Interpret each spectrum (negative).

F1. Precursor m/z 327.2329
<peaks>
75.0077 / 4.4
146.9376 / 7.4
168.0472 / 4.7
174.9561 / 3.8
227.8137 / 6.1
229.1958 / 15.3 = C17H25- loss of C5H6O2
269.2111 / 4.5
283.2427 / 58.1 = C21H31- loss of CO2
301.2210 / 6.7
327.2325 / 100.0 = C22H31O2- (precursor)
</peaks>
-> The ion is C22H31O2-. Class: Fatty Acyls. Possibly formed in the source. Confidence 0.99. Retention 3.7 min. Energy setting: 25.

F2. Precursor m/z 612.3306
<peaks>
182.8213 / 10.1
184.8464 / 8.9
195.7832 / 8.8
227.7594 / 10.3
283.2379 / 17.8
327.2329 / 100.0 = C22H31O2-
480.3049 / 25.7
552.3118 / 68.3
</peaks>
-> [M+HCOO]- of LPC 22:6, C30H50NO7P (rule-based lipid annotation). Retention 3.9 min. Energy setting: 25.

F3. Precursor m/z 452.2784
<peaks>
196.0374 / 9.6 = C5H11NO5P-
255.2325 / 100.0 = C16H31O2- loss of C5H12NO5P
452.2755 / 38.0 = C21H43NO7P- (precursor)
</peaks>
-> [M-H]- of LPE 16:0, C21H44NO7P (rule-based lipid annotation). Retention 3.8 min. Energy setting: 25.

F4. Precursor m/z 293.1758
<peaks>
193.1591 / 6.8 = C13H21O- loss of C4H4O3
220.1465 / 18.0 = C14H20O2-•
221.1541 / 70.8 = C14H21O2- loss of C3H4O2
236.1049 / 100.0 = C13H16O4-•
249.1849 / 6.9 = C16H25O2- loss of CO2
293.1767 / 42.8 = C17H25O4- (precursor)
</peaks>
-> The ion is C17H25O4-. Confidence 1.00. Retention 3.9 min. Energy setting: 25.

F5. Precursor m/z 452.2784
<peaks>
196.0371 / 12.2 = C5H11NO5P-
255.2327 / 100.0 = C16H31O2- loss of C5H12NO5P
452.2730 / 37.5 = C21H43NO7P- (precursor)
</peaks>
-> [M-H]- of LPE 16:0, C21H44NO7P (rule-based lipid annotation). Retention 3.9 min. Energy setting: 25.

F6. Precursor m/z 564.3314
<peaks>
279.1979 / 6.1
279.2326 / 100.0 = C18H31O2-
428.3163 / 5.7
504.3098 / 54.3 = C25H47NO7P- loss of C2H4O2
</peaks>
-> Level 3: LPC 18:2 | C26H50NO7P | [M+HCOO]-. Retention 3.7 min. Energy setting: 25.

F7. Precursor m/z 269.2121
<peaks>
144.8972 / 3.3
154.0334 / 2.7
225.1853 / 3.1 = C14H25O2- loss of C2H4O
225.2220 / 7.4 = C15H29O- loss of CO2
227.1760 / 5.2
251.2011 / 4.1 = C16H27O2- loss of H2O
269.2117 / 100.0 = C16H29O3- (precursor)
</peaks>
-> The ion is C16H29O3-. Confidence 0.91. Retention 3.8 min. Energy setting: 25.

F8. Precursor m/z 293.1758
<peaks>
193.1592 / 8.8 = C13H21O- loss of C4H4O3
220.1461 / 19.9 = C14H20O2-•
221.1541 / 75.4 = C14H21O2- loss of C3H4O2
227.8321 / 4.3
236.1049 / 100.0 = C13H16O4-•
249.1861 / 4.6 = C16H25O2- loss of CO2
293.1768 / 41.5 = C17H25O4- (precursor)
</peaks>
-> The ion is C17H25O4-. Confidence 1.00. Retention 4.0 min. Energy setting: 25.

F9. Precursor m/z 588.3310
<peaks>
86.0003 / 11.2
110.9400 / 14.0
144.8698 / 14.5
147.8680 / 13.9
301.2194 / 35.3
303.2330 / 100.0 = C20H31O2-
486.8453 / 11.6
528.3110 / 48.4
571.7460 / 12.8
581.8220 / 13.2
</peaks>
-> Level 3: LPC 20:4 | C28H50NO7P | [M+HCOO]-. Retention 3.8 min. Energy setting: 25.

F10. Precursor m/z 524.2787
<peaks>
152.9947 / 14.9
196.0379 / 6.4 = C5H11NO5P-
214.0479 / 10.9 = C5H13NO6P-
226.8839 / 12.1
283.2425 / 43.9 = C21H31-
301.2355 / 7.0
327.2324 / 100.0 = C22H31O2- loss of C5H12NO5P
437.2639 / 22.1
466.3065 / 20.5
524.2743 / 36.9 = C27H43NO7P- (precursor)
</peaks>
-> Fragments are those of a lysophosphatidylethanolamine. Mass fits LPE 22:6, C27H44NO7P, as [M-H]-. Retention 3.8 min. Energy setting: 25.

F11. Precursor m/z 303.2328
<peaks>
166.9225 / 0.8
205.1956 / 1.9 = C15H25- loss of C5H6O2
229.0408 / 1.1
259.2430 / 10.8 = C19H31- loss of CO2
285.2228 / 1.0 = C20H29O- loss of H2O
301.2168 / 1.1
303.2327 / 100.0 = C20H31O2- (precursor)
</peaks>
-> The ion is C20H31O2-. Class: Fatty Acyls. Confidence 1.00. Retention 3.7 min. Energy setting: 25.

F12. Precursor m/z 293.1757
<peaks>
193.1595 / 8.4 = C13H21O- loss of C4H4O3
220.1462 / 17.4 = C14H20O2-•
221.1542 / 69.2 = C14H21O2- loss of C3H4O2
236.1050 / 100.0 = C13H16O4-•
249.1865 / 5.2 = C16H25O2- loss of CO2
293.1771 / 42.8 = C17H25O4- (precursor)
</peaks>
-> The ion is C17H25O4-. Confidence 1.00. Retention 3.8 min. Energy setting: 25.

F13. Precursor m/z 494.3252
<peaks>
196.0373 / 7.6 = C5H11NO5P-
226.8001 / 6.4
297.2796 / 100.0 = C19H37O2- loss of C5H12NO5P
494.3243 / 39.5 = C24H49NO7P- (precursor)
</peaks>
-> [M-H]- of LPE 19:0, C24H50NO7P (rule-based lipid annotation). Retention 3.7 min. Energy setting: 25.

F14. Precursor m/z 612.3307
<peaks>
197.2150 / 19.2
283.2401 / 22.4
301.2314 / 22.7
327.2333 / 100.0 = C22H31O2-
465.3022 / 26.0 = C26H44NO4P-•
480.3083 / 44.4 = C23H47NO7P- loss of C8H4O2
552.3120 / 58.2
581.4337 / 18.4
</peaks>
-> [M+HCOO]- of LPC 22:6, C30H50NO7P (rule-based lipid annotation). Retention 3.8 min. Energy setting: 25.

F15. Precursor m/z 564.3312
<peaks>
168.0392 / 5.2
279.2324 / 100.0 = C18H31O2-
301.2281 / 9.0
504.3092 / 58.4 = C25H47NO7P- loss of C2H4O2
</peaks>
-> C27H51NO9P-; most likely C26H50NO7P as [M+HCOO]-. No structure assigned. Class: Glycerophospholipids. Confidence 0.99. Retention 3.9 min. Energy setting: 25.

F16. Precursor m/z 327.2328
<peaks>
79.0350 / 4.3
106.8952 / 3.8
116.9270 / 4.4
174.9557 / 4.8
229.1956 / 11.5 = C17H25- loss of C5H6O2
254.1770 / 4.4
255.2338 / 8.6
269.2119 / 4.3
283.2428 / 70.3 = C21H31- loss of CO2
327.2322 / 100.0 = C22H31O2- (precursor)
</peaks>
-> The ion is C22H31O2-. Possibly formed in the source. Confidence 0.98. Retention 3.9 min. Energy setting: 25.

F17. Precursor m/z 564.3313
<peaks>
224.0670 / 4.5
279.2327 / 100.0 = C18H31O2-
480.3076 / 4.6
504.3100 / 54.2 = C25H47NO7P- loss of C2H4O2
</peaks>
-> lysophosphatidylcholine; LPC 18:2; C26H50NO7P; [M+HCOO]-. Retention 3.8 min. Energy setting: 25.

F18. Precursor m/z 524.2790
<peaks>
152.9954 / 26.5 = C3H6O5P-
196.0376 / 10.0 = C5H11NO5P-
214.0468 / 11.8
283.2421 / 44.2 = C21H31-
301.2211 / 6.2
304.9107 / 6.9
327.2324 / 100.0 = C22H31O2- loss of C5H12NO5P
437.2671 / 25.7
466.3089 / 19.1
524.2753 / 35.8 = C27H43NO7P- (precursor)
</peaks>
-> [M-H]- of LPE 22:6, C27H44NO7P (rule-based lipid annotation). Retention 3.9 min. Energy setting: 25.

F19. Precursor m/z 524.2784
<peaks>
152.9946 / 24.0
174.9552 / 6.1
196.0380 / 8.0 = C5H11NO5P-
214.0479 / 9.4 = C5H13NO6P-
283.2424 / 50.9 = C21H31-
301.2304 / 5.9
327.2326 / 100.0 = C22H31O2- loss of C5H12NO5P
363.1050 / 5.7
437.2679 / 18.2
524.2802 / 31.0 = C27H43NO7P- (precursor)
</peaks>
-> lysophosphatidylethanolamine; LPE 22:6; C27H44NO7P; [M-H]-. Retention 4.0 min. Energy setting: 25.

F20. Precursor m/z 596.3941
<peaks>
110.9402 / 6.9
174.9562 / 7.2
224.0688 / 8.0 = C7H15NO5P-
301.2170 / 19.5 = C20H29O2-
311.2950 / 82.4 = C20H39O2-
348.8359 / 7.1
466.3086 / 32.5 = C26H45NO4P- loss of C3H14O5
485.0150 / 6.2
536.3727 / 100.0 = C27H55NO7P- loss of C2H4O2
550.2793 / 7.0
</peaks>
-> [M+HCOO]- of LPC 20:0, C28H58NO7P (rule-based lipid annotation). Retention 3.8 min. Energy setting: 25.

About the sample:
Sample origin: Mus musculus
Instrument: Thermo Q Exactive Plus Orbitrap
This injection: method: negative mode, reversed phase C18; material: liver; genotype: wild type; treatment: 24 h fasting, no NAC; chromatography: Reversed phase; ACQUITY UPLC CSH C18 (100 x 2.1mm,1.7um)
Dataset: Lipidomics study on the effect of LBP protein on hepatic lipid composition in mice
